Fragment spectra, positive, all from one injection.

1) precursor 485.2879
485.2872	1.000 precursor
467.2768	0.074 C27H40NaO5+ (H2O lost)
468.2790	0.015
470.0997	0.014
422.1592	0.010
222.0864	0.006
450.1548	0.006
221.0785	0.005 C10H14NaO4+
185.1539	0.005 C11H21O2+
Interpretation: Likely formula C27H42O6 ([M+Na]+, ion C27H42NaO6+). Class: Steroids and steroid derivatives. tR 5.8 min.
Ranked candidates for C27H42O6 [M+Na]+: 15% 3-dehydroecdysone, CC(C(O)CCC(C)(C)O)C1CCC2(O)C3=CC(=O)C4CC(=O)C(O)CC4(C)C3CCC12C | 7% Podecdysone B, CC(C)(O)CCC(O)C(C)(O)C1CC=C2C3=C(CCC21C)C1(C)CC(O)C(O)CC1C(=O)C3 | 6% shidasterone, CC1(C)CCC(C(C)(O)C2CCC3(O)C4=CC(=O)C5CC(O)C(O)CC5(C)C4CCC23C)O1 | 72% not listed

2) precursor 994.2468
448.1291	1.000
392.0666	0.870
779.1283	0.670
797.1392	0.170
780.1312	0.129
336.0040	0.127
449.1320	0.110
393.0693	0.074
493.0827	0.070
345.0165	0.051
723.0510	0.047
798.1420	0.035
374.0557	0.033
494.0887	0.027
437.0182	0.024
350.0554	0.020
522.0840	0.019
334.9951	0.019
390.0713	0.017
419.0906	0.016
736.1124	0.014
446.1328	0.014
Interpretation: Unknown. tR 5.9 min.

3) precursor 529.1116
529.1133	1.000 precursor
485.1231	0.303 C28H21O8+ (CO2 lost)
243.0652	0.230 C14H11O4+
272.0679	0.185 C15H12O5+•
455.1129	0.112 C27H19O7+ (C2H2O3 lost)
483.1076	0.104 C28H19O8+ (CH2O2 lost)
511.1068	0.088
501.1180	0.073 C28H21O9+ (CO lost)
510.1135	0.064
259.0602	0.062 C14H11O5+
271.0604	0.058 C15H11O5+
486.1237	0.045
470.0990	0.039 C27H18O8+•
258.0521	0.039 C14H10O5+•
257.0443	0.039 C14H9O5+
196.0968	0.033
230.0571	0.029
229.0494	0.028 C13H9O4+
427.1187	0.024 C26H19O6+
201.0545	0.022 C12H9O3+
484.1117	0.022
456.1163	0.021
Interpretation: Likely formula C29H20O10 ([M+H]+, ion C29H21O10+). tR 5.9 min.

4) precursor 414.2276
119.0856	1.000 C9H11+
164.0706	0.264 C9H10NO2+
226.1075	0.176 C11H16NO4+
414.2276	0.126 precursor
182.0813	0.118 C9H12NO3+
161.1325	0.115 C12H17+
105.0700	0.106 C8H9+
386.2324	0.085 C23H32NO4+ (CO lost)
166.0863	0.071 C9H12NO2+
328.1907	0.068 C20H26NO3+ (C4H6O2 lost)
224.0917	0.063 C11H14NO4+
225.1639	0.059 C17H21+
180.0656	0.054 C9H10NO3+
253.1589	0.049 C18H21O+
370.2012	0.045 C22H28NO4+ (C2H4O lost)
271.2055	0.043 C19H27O+
107.0492	0.041 C7H7O+
58.0654	0.040
163.1482	0.039
211.1485	0.038
185.1326	0.038
100.0394	0.037
Interpretation: The ion is C24H32NO5+. tR 5.9 min.

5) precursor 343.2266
343.2266	1.000 precursor
109.1012	0.905 C8H13+
189.1638	0.683 C14H21+
95.0492	0.653 C6H7O+
123.0440	0.609 C7H7O2+
155.0703	0.418 C8H11O3+
187.1482	0.352 C14H19+
145.1012	0.308 C11H13+
147.1169	0.250 C11H15+
119.0856	0.211 C9H11+
293.1899	0.202 C21H25O+ (CH6O2 lost)
311.2004	0.190 C21H27O2+ (CH4O lost)
133.1012	0.179 C10H13+
67.0544	0.160 C5H7+
125.0597	0.159 C7H9O2+
81.0699	0.156 C6H9+
325.2157	0.147 C22H29O2+ (H2O lost)
95.0855	0.144 C7H11+
62.0603	0.137
105.0699	0.133 C8H9+
107.0855	0.132 C8H11+
201.1639	0.121 C15H21+
Interpretation: The ion is C22H31O3+. tR 5.8 min.

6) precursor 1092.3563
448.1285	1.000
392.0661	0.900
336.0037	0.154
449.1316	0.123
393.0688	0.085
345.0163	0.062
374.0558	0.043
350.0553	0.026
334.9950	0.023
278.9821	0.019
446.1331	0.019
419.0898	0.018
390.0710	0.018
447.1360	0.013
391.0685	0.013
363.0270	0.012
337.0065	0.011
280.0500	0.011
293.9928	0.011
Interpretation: Not annotated. tR 5.8 min.

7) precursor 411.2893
269.1900	1.000 C19H25O+
85.0648	0.545 C5H9O+
113.0597	0.384 C6H9O2+
411.2900	0.354 precursor
393.2786	0.157 C27H37O2+ (H2O lost)
270.1935	0.137
297.2211	0.126 C21H29O+
251.1794	0.124 C19H23+
67.0544	0.117 C5H7+
159.1168	0.105 C12H15+
299.2368	0.093 C21H31O+
229.1567	0.083
199.1481	0.074 C15H19+
145.1011	0.071 C11H13+
281.2257	0.056 C21H29+
353.2473	0.055 C24H33O2+ (C3H6O lost)
211.1482	0.055 C16H19+
57.0702	0.049 C4H9+
123.0805	0.049 C8H11O+
205.0471	0.045
95.0855	0.044 C7H11+
375.2676	0.044 C27H35O+ (2 H2O lost)
Interpretation: The ion is C27H39O3+. Class: Steroids and steroid derivatives. tR 5.8 min.

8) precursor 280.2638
280.2633	1.000 precursor
81.0699	0.129 C6H9+
95.0855	0.124 C7H11+
67.0544	0.100 C5H7+
250.2529	0.076 C17H32N+ (CH2O lost)
69.0700	0.064 C5H9+
109.1012	0.052 C8H13+
83.0855	0.050 C6H11+
93.0699	0.047 C7H9+
262.2525	0.047 C18H32N+ (H2O lost)
107.0855	0.043 C8H11+
79.0543	0.040 C6H7+
56.0498	0.036 C3H6N+
55.0546	0.034 C4H7+
121.1012	0.034 C9H13+
82.0651	0.033 C5H8N+
135.0805	0.033 C9H11O+
119.0855	0.030 C9H11+
91.0542	0.028 C7H7+
97.1012	0.028 C7H13+
135.1167	0.024 C10H15+
133.1012	0.024 C10H13+
Interpretation: The ion is C18H34NO+. tR 5.8 min.

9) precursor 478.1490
478.1489	1.000 precursor
428.1125	0.743 C25H18NO6+ (CH6O2 lost)
460.1388	0.737 C26H22NO7+ (H2O lost)
410.1022	0.626 C25H16NO5+ (CH8O3 lost)
437.1932	0.550
396.0860	0.233 C24H14NO5+ (C2H10O3 lost)
429.1183	0.229
442.1283	0.218 C26H20NO6+ (2 H2O lost)
411.1079	0.192
400.1177	0.138 C24H18NO5+ (C2H6O3 lost)
461.1424	0.135
446.1228	0.087 C25H20NO7+ (CH4O lost)
282.0759	0.083 C16H12NO4+
255.0650	0.076 C15H11O4+
438.1958	0.076
392.0663	0.070
413.0882	0.069
382.1072	0.061 C24H16NO4+ (C2H8O4 lost)
414.1410	0.060
272.0917	0.053 C15H14NO4+
397.0897	0.043
447.1285	0.037
Interpretation: Likely formula C26H23NO8 ([M+H]+, ion C26H24NO8+). tR 5.8 min.

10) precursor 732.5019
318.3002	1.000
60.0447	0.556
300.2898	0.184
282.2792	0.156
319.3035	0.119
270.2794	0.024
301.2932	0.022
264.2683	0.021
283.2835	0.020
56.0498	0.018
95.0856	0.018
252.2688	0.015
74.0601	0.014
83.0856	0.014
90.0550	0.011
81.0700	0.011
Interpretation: Unassigned. tR 5.9 min.

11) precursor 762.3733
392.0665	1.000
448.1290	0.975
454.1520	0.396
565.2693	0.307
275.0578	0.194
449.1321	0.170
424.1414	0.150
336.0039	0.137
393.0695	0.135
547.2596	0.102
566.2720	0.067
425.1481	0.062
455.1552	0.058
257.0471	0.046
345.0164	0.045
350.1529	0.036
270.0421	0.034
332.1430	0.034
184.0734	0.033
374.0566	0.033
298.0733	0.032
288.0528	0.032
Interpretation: Unknown. tR 5.8 min.

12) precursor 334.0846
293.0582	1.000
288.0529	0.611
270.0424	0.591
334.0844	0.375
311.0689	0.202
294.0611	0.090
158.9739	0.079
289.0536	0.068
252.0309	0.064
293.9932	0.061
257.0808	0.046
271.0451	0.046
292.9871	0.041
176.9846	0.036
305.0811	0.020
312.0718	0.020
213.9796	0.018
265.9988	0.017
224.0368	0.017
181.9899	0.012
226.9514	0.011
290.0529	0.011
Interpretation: Not annotated. tR 5.8 min.

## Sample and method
Species: Alternaria
Acquired on: Q Exactive
Extract: ethyl acetate
Method: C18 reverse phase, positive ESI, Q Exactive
Material: fungal culture extract
Time: 3 weeks
Dataset: Chemical and Genetic Fungal Diversity
Tags: LCMS, ALTERNARIA
